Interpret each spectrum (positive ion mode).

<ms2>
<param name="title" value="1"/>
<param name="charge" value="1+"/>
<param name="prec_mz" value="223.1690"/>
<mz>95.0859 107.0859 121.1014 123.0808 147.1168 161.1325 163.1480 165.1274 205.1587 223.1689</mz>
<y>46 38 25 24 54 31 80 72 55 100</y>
<label>"C7H11+" "C8H11+" "C9H13+" "C8H11O+" "C11H15+ loss of C3H8O2" "C12H17+ loss of C2H6O2" "C12H19+ loss of C2H4O2" "C11H17O+ loss of C3H6O" "C14H21O+ loss of H2O" "C14H23O2+ (precursor)"</label>
</ms2>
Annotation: Composition C14H23O2+; not identified further. (p = 1.00). RT = 8.6 min

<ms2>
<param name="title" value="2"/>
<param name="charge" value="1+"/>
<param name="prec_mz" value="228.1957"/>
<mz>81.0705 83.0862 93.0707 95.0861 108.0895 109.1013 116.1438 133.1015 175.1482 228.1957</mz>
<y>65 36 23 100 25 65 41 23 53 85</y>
<label>"C6H9+" "C6H11+" "C7H9+" "C7H11+" "" "C8H13+" "" "C10H13+ loss of C3H13NO2" "C13H19+ loss of 2 H2O + NH3" "C13H26NO2+ (precursor)"</label>
</ms2>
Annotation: Composition C13H26NO2+; not identified further. (p = 1.00). RT = 8.6 min

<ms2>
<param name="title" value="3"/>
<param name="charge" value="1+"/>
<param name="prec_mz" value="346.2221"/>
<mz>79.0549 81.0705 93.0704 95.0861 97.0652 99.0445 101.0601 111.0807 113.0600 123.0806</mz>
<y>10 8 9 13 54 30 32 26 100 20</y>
<label>"C6H7+" "C6H9+" "C7H9+" "C7H11+" "C6H9O+" "C5H7O2+" "C5H9O2+" "C7H11O+" "C6H9O2+" "C8H11O+"</label>
</ms2>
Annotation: Composition C17H32NO6+; not identified further. (p = 0.97). RT = 8.6 min

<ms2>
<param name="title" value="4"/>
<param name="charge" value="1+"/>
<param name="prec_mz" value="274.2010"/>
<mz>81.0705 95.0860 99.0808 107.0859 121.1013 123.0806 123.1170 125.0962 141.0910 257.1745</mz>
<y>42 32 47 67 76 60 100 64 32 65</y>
<label>"C6H9+" "C7H11+" "C6H11O+" "C8H11+" "C9H13+" "C8H11O+" "C9H15+" "C8H13O+" "C8H13O2+" "C14H25O4+ loss of NH3"</label>
</ms2>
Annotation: Composition C14H28NO4+; not identified further. (p = 0.99). RT = 8.6 min

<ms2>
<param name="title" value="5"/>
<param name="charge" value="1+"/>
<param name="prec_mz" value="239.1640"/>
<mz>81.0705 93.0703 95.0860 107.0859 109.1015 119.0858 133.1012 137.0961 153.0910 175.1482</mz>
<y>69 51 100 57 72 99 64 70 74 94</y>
<label>"C6H9+" "C7H9+" "C7H11+" "C8H11+" "C8H13+" "C9H11+" "C10H13+" "C9H13O+" "C9H13O2+ loss of C5H10O" "C13H19+ loss of CH2O2 + H2O"</label>
</ms2>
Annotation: Composition C14H23O3+; not identified further. (p = 1.00). RT = 8.6 min

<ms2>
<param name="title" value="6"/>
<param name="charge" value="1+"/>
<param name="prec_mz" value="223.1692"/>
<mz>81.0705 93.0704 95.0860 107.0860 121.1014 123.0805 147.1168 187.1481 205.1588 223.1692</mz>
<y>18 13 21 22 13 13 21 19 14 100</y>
<label>"C6H9+" "C7H9+" "C7H11+" "C8H11+" "C9H13+" "C8H11O+" "C11H15+ loss of C3H8O2" "C14H19+ loss of 2 H2O" "C14H21O+ loss of H2O" "C14H23O2+ (precursor)"</label>
</ms2>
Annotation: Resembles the [M+H-H2O]+ spectrum of 5-hydroxyculmorin (CC1(C)C(O)CCC2(C)C3C(O)CC2(C)C(O)C31, m/z 237.1849); the precursor differs by -CH2. That gives C14H23O2+. Treat the relationship as a lead only. RT = 8.7 min

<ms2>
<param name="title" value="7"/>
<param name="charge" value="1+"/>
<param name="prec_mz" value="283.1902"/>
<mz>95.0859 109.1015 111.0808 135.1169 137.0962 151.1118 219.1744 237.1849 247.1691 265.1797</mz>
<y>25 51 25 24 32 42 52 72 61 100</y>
<label>"C7H11+" "C8H13+" "C7H11O+" "C10H15+" "C9H13O+" "C10H15O+" "C15H23O+ loss of CH2O2 + H2O" "C15H25O2+ loss of CH2O2" "C16H23O2+ loss of 2 H2O" "C16H25O3+ loss of H2O"</label>
</ms2>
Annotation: Composition C16H27O4+; not identified further. (p = 1.00). RT = 8.7 min

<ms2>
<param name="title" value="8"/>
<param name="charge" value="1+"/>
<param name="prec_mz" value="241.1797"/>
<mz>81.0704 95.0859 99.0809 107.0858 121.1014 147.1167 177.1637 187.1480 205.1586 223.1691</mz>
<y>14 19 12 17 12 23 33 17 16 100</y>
<label>"C6H9+" "C7H11+" "C6H11O+" "C8H11+" "C9H13+" "C11H15+ loss of C3H10O3" "C13H21+ loss of CH2O2 + H2O" "C14H19+ loss of 3 H2O" "C14H21O+ loss of 2 H2O" "C14H23O2+ loss of H2O"</label>
</ms2>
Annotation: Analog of FA 18:2;O; mass difference -56.0626, -C4H8. Likely C14H24O3, observed as [M+H]+. Suggests C4H8 fewer (shorter chain). The link is tentative. RT = 8.7 min

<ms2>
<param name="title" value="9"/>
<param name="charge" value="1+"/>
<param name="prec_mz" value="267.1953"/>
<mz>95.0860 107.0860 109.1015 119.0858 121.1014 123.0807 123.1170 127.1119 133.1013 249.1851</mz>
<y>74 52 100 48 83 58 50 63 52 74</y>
<label>"C7H11+" "C8H11+" "C8H13+" "C9H11+" "C9H13+" "C8H11O+" "C9H15+" "C8H15O+" "C10H13+" "C16H25O2+ loss of H2O"</label>
</ms2>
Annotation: Composition C16H27O3+; not identified further. (p = 0.97). RT = 8.8 min

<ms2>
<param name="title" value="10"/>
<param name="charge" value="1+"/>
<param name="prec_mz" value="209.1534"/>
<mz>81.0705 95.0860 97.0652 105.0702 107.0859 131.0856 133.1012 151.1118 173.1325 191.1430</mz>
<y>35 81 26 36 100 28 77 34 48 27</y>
<label>"C6H9+" "C7H11+" "C6H9O+" "C8H9+" "C8H11+" "C10H11+ loss of C3H10O2" "C10H13+ loss of C3H8O2" "C10H15O+ loss of C3H6O" "C13H17+ loss of 2 H2O" "C13H19O+ loss of H2O"</label>
</ms2>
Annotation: Composition C13H21O2+; not identified further. (p = 1.00). RT = 8.9 min

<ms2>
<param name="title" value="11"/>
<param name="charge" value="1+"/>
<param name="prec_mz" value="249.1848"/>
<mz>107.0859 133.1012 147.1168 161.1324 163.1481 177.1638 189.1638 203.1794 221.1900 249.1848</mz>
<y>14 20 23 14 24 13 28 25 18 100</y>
<label>"C8H11+" "C10H13+" "C11H15+" "C12H17+ loss of C4H8O2" "C12H19+ loss of C4H6O2" "C13H21+ loss of C3H4O2" "C14H21+ loss of C2H4O2" "C15H23+ loss of CH2O2" "C15H25O+ loss of CO" "C16H25O2+ (precursor)"</label>
</ms2>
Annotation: Composition C16H25O2+; not identified further. (p = 1.00). RT = 8.9 min

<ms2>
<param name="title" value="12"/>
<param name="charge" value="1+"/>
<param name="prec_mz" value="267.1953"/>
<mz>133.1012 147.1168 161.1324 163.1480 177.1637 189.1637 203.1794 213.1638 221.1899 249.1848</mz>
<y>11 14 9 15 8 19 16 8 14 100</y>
<label>"C10H13+" "C11H15+" "C12H17+" "C12H19+" "C13H21+ loss of C3H6O3" "C14H21+ loss of C2H6O3" "C15H23+ loss of CH2O2 + H2O" "C16H21+ loss of 3 H2O" "C15H25O+ loss of CH2O2" "C16H25O2+ loss of H2O"</label>
</ms2>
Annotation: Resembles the [M+H-H2O]+ spectrum of 12,15-dihydroxy-7-methyl-8-oxabicyclo[11.3.0]hexadeca-2,10-dien-9-one (CC1CCCC=CC2CC(O)CC2C(O)C=CC(=O)O1, m/z 263.1642); the precursor differs by +H4. Ion formula C16H27O3+. The scaffold is a hypothesis. RT = 8.9 min

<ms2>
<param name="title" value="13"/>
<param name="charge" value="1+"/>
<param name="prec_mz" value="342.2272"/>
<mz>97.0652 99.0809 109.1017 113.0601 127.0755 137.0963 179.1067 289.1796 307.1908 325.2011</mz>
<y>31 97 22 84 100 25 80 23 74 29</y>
<label>"C6H9O+" "C6H11O+" "C8H13+" "C6H9O2+" "C7H11O2+" "C9H13O+" "C11H15O2+" "C18H25O3+ loss of 2 H2O + NH3" "C18H27O4+ loss of H2O + NH3" "C18H29O5+ loss of NH3"</label>
</ms2>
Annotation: Composition C18H32NO5+; not identified further. (p = 1.00). RT = 9.0 min

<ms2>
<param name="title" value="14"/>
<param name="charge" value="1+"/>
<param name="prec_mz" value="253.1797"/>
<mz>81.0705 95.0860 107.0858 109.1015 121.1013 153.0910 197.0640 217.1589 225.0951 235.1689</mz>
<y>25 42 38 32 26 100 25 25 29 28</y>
<label>"C6H9+" "C7H11+" "C8H11+" "C8H13+" "C9H13+" "C9H13O2+" "" "C15H21O+ loss of 2 H2O" "" "C15H23O2+ loss of H2O"</label>
</ms2>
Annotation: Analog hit: 5-hydroxyculmorin | CC1(C)C(O)CCC2(C)C3C(O)CC2(C)C(O)C31 | [M+H-H2O]+ | delta +15.9949 | +O. That gives C15H25O3+. The scaffold is a hypothesis. RT = 9.0 min

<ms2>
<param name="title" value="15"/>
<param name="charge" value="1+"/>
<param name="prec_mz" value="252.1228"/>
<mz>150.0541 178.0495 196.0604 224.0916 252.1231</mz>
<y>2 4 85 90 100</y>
<label>"" "C9H8NO3+ loss of C4H10O" "C9H10NO4+ loss of C4H8" "C11H14NO4+ loss of C2H4" "C13H18NO4+ (precursor)"</label>
</ms2>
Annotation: Composition C13H18NO4+; not identified further. Likely class: Pyridines and derivatives. (p = 1.00). RT = 9.0 min

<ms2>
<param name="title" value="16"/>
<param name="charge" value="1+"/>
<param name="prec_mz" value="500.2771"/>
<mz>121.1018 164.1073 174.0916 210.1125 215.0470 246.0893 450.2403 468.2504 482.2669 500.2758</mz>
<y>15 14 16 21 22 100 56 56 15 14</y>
<label>"C9H13+" "C10H14NO+" "C11H12NO+" "C11H16NO3+" "C9H12O4P+" "C10H17NO4P+" "C24H37NO5P+ loss of CH6O2" "C24H39NO6P+ loss of CH4O" "C25H41NO6P+ loss of H2O" "C25H43NO7P+ (precursor)"</label>
</ms2>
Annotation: Formula C25H42NO7P ([M+H]+), rings plus double bonds: 6. No structure assigned. RT = 9.0 min

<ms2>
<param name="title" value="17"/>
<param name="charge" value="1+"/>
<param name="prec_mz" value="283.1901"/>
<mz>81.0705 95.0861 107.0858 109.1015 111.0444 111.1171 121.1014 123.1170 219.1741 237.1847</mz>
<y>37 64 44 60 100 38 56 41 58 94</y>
<label>"C6H9+" "C7H11+" "C8H11+" "C8H13+" "C6H7O2+" "C8H15+" "C9H13+" "C9H15+" "C15H23O+ loss of CH2O2 + H2O" "C15H25O2+ loss of CH2O2"</label>
</ms2>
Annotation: C16H27O4+; most likely C16H26O4 as [M+H]+. No structure assigned. (p = 0.82). RT = 9.0 min

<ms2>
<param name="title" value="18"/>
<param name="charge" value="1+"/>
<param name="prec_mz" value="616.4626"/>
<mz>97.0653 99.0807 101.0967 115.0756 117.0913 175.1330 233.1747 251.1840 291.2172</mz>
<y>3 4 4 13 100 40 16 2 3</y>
<label>"" "C6H11O+" "C6H13O+" "C6H11O2+" "C6H13O2+" "C9H19O3+" "C12H25O4+" "" ""</label>
</ms2>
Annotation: PPG (10), CC(O)COC(C)COC(C)COC(C)COC(C)COC(C)COC(C)COC(C)COC(C)COC(C)CO or a close isomer (C30H62O11, [M+NH4]+). Likely class: Organooxygen compounds. (p = 0.95). RT = 9.0 min.
Chance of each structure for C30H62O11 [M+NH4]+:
0.48 PPG (10), CC(O)COC(C)COC(C)COC(C)COC(C)COC(C)COC(C)COC(C)COC(C)COC(C)CO
0.10 CC(O)COC(C)COC(C)COC(C)COC(C)COCC(C)OCC(C)OCC(C)OCC(C)OCC(C)O
0.42 something else

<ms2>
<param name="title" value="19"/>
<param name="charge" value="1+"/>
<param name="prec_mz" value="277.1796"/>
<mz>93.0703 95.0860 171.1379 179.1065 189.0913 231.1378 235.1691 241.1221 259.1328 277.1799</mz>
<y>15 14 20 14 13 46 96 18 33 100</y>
<label>"C7H9+" "C7H11+" "C10H19O2+" "C11H15O2+ loss of C6H10O" "C12H13O2+ loss of C5H12O" "C15H19O2+ loss of C2H6O" "C15H23O2+ loss of C2H2O" "" "" "C17H25O3+ (precursor)"</label>
</ms2>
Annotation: Composition C17H25O3+; not identified further. (p = 1.00). RT = 9.1 min

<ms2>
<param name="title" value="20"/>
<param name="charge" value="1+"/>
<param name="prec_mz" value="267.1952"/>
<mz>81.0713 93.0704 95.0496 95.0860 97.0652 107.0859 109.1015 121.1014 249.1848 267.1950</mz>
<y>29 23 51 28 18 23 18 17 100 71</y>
<label>"" "C7H9+" "C6H7O+" "C7H11+" "C6H9O+" "C8H11+" "C8H13+" "C9H13+" "C16H25O2+ loss of H2O" "C16H27O3+ (precursor)"</label>
</ms2>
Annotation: Composition C16H27O3+; not identified further. (p = 1.00). RT = 9.1 min

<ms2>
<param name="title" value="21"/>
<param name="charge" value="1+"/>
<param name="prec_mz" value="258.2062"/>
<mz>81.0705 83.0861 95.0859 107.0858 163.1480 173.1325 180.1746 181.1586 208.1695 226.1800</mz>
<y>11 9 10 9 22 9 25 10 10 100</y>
<label>"C6H9+" "C6H11+" "C7H11+" "C8H11+" "C12H19+ loss of C2H9NO3" "C13H17+ loss of CH11NO3" "C12H22N+ loss of C2H6O3" "C12H21O+ loss of C2H7NO2" "C13H22NO+ loss of CH6O2" "C13H24NO2+ loss of CH4O"</label>
</ms2>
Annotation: Composition C14H28NO3+; not identified further. (p = 1.00). RT = 9.1 min

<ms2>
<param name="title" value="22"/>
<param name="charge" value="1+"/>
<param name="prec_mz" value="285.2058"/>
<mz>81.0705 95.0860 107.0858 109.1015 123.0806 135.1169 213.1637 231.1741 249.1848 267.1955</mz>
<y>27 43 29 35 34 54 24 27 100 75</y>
<label>"C6H9+" "C7H11+" "C8H11+" "C8H13+" "C8H11O+" "C10H15+" "C16H21+ loss of H8O4" "C16H23O+ loss of 3 H2O" "C16H25O2+ loss of 2 H2O" "C16H27O3+ loss of H2O"</label>
</ms2>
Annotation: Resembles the [M+H-H2O]+ spectrum of FA 18:2;O3 (m/z 311.2217); the precursor differs by -C2H2. Ion formula C16H29O4+. The formula is firmer than the structure. RT = 9.2 min

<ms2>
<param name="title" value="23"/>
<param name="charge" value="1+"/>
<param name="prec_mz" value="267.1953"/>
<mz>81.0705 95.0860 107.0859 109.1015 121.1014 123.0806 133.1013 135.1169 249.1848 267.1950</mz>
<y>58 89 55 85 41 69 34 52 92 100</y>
<label>"C6H9+" "C7H11+" "C8H11+" "C8H13+" "C9H13+" "C8H11O+" "C10H13+" "C10H15+" "C16H25O2+ loss of H2O" "C16H27O3+ (precursor)"</label>
</ms2>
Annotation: Composition C16H27O3+; not identified further. (p = 0.97). RT = 9.2 min

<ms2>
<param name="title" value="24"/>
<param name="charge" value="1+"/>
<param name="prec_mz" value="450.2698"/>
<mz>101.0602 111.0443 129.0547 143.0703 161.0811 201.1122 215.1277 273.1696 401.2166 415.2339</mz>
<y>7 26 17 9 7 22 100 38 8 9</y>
<label>"C5H9O2+" "C6H7O2+" "C6H9O3+" "C7H11O3+" "C7H13O4+" "C10H17O4+" "C11H19O4+" "C14H25O5+" "C20H33O8+ loss of CH7NO" "C21H35O8+ loss of H2O + NH3"</label>
</ms2>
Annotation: C21H40NO9+; most likely C21H36O9 as [M+NH4]+. No structure assigned. (p = 0.99). RT = 9.2 min

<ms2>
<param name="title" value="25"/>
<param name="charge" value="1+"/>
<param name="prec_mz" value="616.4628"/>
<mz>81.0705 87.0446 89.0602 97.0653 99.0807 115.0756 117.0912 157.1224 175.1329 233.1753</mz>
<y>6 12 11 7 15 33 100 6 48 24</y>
<label>"C6H9+" "C4H7O2+" "C4H9O2+" "C6H9O+" "C6H11O+" "C6H11O2+" "C6H13O2+" "C9H17O2+" "C9H19O3+" "C12H25O4+"</label>
</ms2>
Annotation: PPG (10), CC(O)COC(C)COC(C)COC(C)COC(C)COC(C)COC(C)COC(C)COC(C)COC(C)CO or a close isomer (C30H62O11, [M+NH4]+). (p = 0.93). RT = 9.2 min.
Chance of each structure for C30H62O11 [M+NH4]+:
0.47 PPG (10), CC(O)COC(C)COC(C)COC(C)COC(C)COC(C)COC(C)COC(C)COC(C)COC(C)CO
0.10 CC(O)COC(C)COC(C)COC(C)COC(C)COCC(C)OCC(C)OCC(C)OCC(C)OCC(C)O
0.43 something else

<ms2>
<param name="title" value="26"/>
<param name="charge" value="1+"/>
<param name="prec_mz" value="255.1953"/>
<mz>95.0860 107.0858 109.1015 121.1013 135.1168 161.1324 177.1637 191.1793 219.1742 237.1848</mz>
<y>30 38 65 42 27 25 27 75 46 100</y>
<label>"C7H11+" "C8H11+" "C8H13+" "C9H13+" "C10H15+" "C12H17+ loss of C3H10O3" "C13H21+ loss of C2H6O3" "C14H23+ loss of CH2O2 + H2O" "C15H23O+ loss of 2 H2O" "C15H25O2+ loss of H2O"</label>
</ms2>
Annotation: Composition C15H27O3+; not identified further. (p = 1.00). RT = 9.3 min

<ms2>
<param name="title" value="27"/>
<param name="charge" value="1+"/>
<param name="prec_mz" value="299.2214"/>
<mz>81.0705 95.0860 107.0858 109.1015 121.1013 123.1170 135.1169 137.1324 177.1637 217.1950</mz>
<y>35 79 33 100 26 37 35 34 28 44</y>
<label>"C6H9+" "C7H11+" "C8H11+" "C8H13+" "C9H13+" "C9H15+" "C10H15+" "C10H17+" "C13H21+" "C16H25+ loss of CH6O4"</label>
</ms2>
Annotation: C17H31O4+; most likely C17H30O4 as [M+H]+. No structure assigned. (p = 0.85). RT = 9.3 min

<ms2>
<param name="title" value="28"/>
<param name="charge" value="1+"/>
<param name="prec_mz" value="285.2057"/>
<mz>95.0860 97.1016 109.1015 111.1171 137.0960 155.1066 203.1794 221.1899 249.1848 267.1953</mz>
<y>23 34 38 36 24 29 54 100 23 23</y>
<label>"C7H11+" "C7H13+" "C8H13+" "C8H15+" "C9H13O+" "C9H15O2+" "C15H23+ loss of CH6O4" "C15H25O+ loss of CH2O2 + H2O" "C16H25O2+ loss of 2 H2O" "C16H27O3+ loss of H2O"</label>
</ms2>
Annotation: Composition C16H29O4+; not identified further. (p = 0.99). RT = 9.3 min

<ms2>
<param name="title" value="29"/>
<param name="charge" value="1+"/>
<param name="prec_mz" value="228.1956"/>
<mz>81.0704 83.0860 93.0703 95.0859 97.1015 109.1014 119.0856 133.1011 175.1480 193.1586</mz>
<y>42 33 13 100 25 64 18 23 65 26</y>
<label>"C6H9+" "C6H11+" "C7H9+" "C7H11+" "C7H13+" "C8H13+" "C9H11+" "C10H13+ loss of C3H13NO2" "C13H19+ loss of 2 H2O + NH3" "C13H21O+ loss of H2O + NH3"</label>
</ms2>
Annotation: Composition C13H26NO2+; not identified further. Likely class: Fatty Acyls. (p = 1.00). RT = 9.4 min

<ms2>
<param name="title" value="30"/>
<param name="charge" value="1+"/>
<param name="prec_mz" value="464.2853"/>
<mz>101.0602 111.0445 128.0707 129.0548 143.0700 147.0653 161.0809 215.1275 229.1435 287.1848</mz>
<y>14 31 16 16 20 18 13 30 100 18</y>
<label>"C5H9O2+" "C6H7O2+" "" "C6H9O3+" "C7H11O3+" "C6H11O4+" "C7H13O4+" "C11H19O4+" "C12H21O4+" "C15H27O5+"</label>
</ms2>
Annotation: C22H42NO9+; most likely C22H38O9 as [M+NH4]+. No structure assigned. (p = 0.93). RT = 9.4 min

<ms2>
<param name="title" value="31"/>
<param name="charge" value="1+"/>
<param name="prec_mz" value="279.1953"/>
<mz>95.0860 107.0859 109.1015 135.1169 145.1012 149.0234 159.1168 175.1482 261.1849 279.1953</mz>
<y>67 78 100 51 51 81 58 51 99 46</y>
<label>"C7H11+" "C8H11+" "C8H13+" "C10H15+" "C11H13+" "" "C12H15+" "C13H19+" "C17H25O2+ loss of H2O" "C17H27O3+ (precursor)"</label>
</ms2>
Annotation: Composition C17H27O3+; not identified further. (p = 1.00). RT = 9.4 min

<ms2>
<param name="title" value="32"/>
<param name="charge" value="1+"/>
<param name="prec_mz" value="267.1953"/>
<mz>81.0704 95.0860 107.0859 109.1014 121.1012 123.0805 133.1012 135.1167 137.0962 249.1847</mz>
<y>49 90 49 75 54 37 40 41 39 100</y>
<label>"C6H9+" "C7H11+" "C8H11+" "C8H13+" "C9H13+" "C8H11O+" "C10H13+" "C10H15+" "C9H13O+" "C16H25O2+ loss of H2O"</label>
</ms2>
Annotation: Composition C16H27O3+; not identified further. (p = 1.00). RT = 9.5 min

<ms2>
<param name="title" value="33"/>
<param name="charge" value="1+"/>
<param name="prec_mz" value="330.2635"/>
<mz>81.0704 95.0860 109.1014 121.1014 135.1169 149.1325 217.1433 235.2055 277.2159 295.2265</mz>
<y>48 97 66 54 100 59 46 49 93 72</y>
<label>"C6H9+" "C7H11+" "C8H13+" "C9H13+" "C10H15+" "C11H17+" "C11H21O4+" "C16H27O+ loss of C2H9NO3" "C18H29O2+ loss of 2 H2O + NH3" "C18H31O3+ loss of H2O + NH3"</label>
</ms2>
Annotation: C18H36NO4+; most likely C18H32O4 as [M+NH4]+. No structure assigned. (p = 0.98). RT = 9.5 min

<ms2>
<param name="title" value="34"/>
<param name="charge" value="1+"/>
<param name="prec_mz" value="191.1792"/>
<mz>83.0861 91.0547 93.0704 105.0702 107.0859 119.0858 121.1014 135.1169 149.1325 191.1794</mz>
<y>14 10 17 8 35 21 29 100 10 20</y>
<label>"C6H11+" "C7H7+" "C7H9+ loss of C7H14" "C8H9+ loss of C6H14" "C8H11+ loss of C6H12" "C9H11+ loss of C5H12" "C9H13+ loss of C5H10" "C10H15+ loss of C4H8" "C11H17+ loss of C3H6" "C14H23+ (precursor)"</label>
</ms2>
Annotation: Composition C14H23+; not identified further. Possibly formed in the source. (p = 1.00). RT = 9.7 min

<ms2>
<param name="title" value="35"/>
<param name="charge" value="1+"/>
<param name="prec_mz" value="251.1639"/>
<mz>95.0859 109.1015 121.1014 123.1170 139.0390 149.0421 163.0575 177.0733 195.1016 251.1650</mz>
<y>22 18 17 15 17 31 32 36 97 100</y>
<label>"C7H11+" "C8H13+" "C9H13+" "C9H15+" "C7H7O3+" "" "" "" "C11H15O3+ loss of C4H8" "C15H23O3+ (precursor)"</label>
</ms2>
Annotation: C15H23O3+; most likely C15H22O3 as [M+H]+. No structure assigned. (p = 0.93). RT = 9.7 min.
Chance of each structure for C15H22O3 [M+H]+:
0.13 3,5-Di-Tert-Butyl-4-Hydroxybenzoic Acid, CC(C)(C)c1cc(C(=O)O)cc(C(C)(C)C)c1O
0.87 something else

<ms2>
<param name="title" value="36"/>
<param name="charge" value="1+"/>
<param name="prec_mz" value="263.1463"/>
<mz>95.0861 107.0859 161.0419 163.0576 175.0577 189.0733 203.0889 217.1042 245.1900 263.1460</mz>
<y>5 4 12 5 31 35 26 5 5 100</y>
<label>"C7H11+" "C8H11+" "C10H9S+" "C10H11S+" "C11H11S+ loss of C5H12O" "C12H13S+ loss of C4H10O" "C13H15S+ loss of C3H8O" "C14H17S+ loss of C2H6O" "" "C16H23OS+ (precursor)"</label>
</ms2>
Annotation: C16H23OS+; most likely C16H22OS as [M+H]+. No structure assigned. (p = 0.81). RT = 9.8 min.
Chance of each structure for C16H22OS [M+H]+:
0.11 CC1(C)CCCC2(C)c3ccccc3S(=O)CC12 (in silico)
0.89 something else

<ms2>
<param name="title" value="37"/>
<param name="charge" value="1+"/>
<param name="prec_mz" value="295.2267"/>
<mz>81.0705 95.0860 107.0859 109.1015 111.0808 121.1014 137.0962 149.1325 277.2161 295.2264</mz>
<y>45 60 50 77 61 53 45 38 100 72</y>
<label>"C6H9+" "C7H11+" "C8H11+" "C8H13+" "C7H11O+" "C9H13+" "C9H13O+" "C11H17+" "C18H29O2+ loss of H2O" "C18H31O3+ (precursor)"</label>
</ms2>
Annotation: Composition C18H31O3+; not identified further. (p = 1.00). RT = 9.9 min

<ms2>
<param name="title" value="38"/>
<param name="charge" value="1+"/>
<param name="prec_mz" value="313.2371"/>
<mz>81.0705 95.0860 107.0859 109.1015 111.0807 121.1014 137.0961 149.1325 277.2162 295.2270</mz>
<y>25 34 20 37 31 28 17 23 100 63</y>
<label>"C6H9+" "C7H11+" "C8H11+" "C8H13+" "C7H11O+" "C9H13+" "C9H13O+" "C11H17+" "C18H29O2+ loss of 2 H2O" "C18H31O3+ loss of H2O"</label>
</ms2>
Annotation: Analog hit: FA 18:2;O3 | [M+H-H2O]+ | delta +2.0157 | +H2. Ion formula C18H33O4+. Likely change: two more hydrogens (a reduced form). The scaffold is a hypothesis. RT = 9.9 min

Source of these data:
Source given for the study: environmental samples
Instrument: Q Exactive
Preparation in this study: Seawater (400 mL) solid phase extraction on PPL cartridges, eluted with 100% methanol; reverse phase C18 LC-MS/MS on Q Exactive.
Run details: extract: solid phase extraction (PPL), methanol elution; material: seawater dissolved organic matter; setting: nearshore; method: C18 reverse phase, Q Exactive; depth (m): 10
Data set: DOM samples from Aruba 2019
